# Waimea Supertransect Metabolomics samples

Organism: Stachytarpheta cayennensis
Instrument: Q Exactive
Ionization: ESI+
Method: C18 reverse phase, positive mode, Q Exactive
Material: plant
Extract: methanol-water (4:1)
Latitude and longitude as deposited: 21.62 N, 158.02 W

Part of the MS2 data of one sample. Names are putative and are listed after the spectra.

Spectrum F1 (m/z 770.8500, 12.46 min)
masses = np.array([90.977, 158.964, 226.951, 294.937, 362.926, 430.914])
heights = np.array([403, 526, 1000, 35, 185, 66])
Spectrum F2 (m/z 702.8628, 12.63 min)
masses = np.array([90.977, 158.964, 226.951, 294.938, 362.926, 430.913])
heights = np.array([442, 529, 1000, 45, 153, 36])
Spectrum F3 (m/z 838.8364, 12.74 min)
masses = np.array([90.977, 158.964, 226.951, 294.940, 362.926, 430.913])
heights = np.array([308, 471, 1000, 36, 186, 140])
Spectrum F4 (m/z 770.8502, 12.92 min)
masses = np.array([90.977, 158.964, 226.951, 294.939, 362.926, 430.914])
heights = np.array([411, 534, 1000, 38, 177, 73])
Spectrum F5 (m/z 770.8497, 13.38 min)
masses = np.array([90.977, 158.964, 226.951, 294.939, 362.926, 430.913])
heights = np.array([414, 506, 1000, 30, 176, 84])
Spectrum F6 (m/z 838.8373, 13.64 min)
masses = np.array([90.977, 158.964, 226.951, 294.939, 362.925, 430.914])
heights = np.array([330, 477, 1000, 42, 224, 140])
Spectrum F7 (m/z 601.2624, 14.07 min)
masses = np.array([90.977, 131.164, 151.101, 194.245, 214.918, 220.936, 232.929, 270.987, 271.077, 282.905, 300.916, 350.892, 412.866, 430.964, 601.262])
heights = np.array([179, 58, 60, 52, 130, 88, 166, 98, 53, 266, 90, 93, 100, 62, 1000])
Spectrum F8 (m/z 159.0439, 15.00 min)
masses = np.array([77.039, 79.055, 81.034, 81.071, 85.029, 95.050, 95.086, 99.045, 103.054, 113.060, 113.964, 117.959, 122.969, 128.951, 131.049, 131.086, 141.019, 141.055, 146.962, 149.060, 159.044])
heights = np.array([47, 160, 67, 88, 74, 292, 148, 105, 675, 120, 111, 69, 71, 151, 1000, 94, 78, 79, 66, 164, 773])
label = ["C6H5+", "", "", "", "", "", "", "", "C8H7+", "", "", "", "", "", "C9H7O+", "", "", "", "", "", "C10H7O2+ (precursor)"]

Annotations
F1 (770.8500): Unknown.
F2 (702.8628): Unknown.
F3 (838.8364): No confident match or formula.
F4 (770.8502): No confident match or formula.
F5 (770.8497): Not annotated.
F6 (838.8373): No confident match or formula.
F7 (601.2624): No confident match or formula.
F8 (159.0439): Ion formula C10H7O2+; adduct and structure open. Estimated probability 0.99.
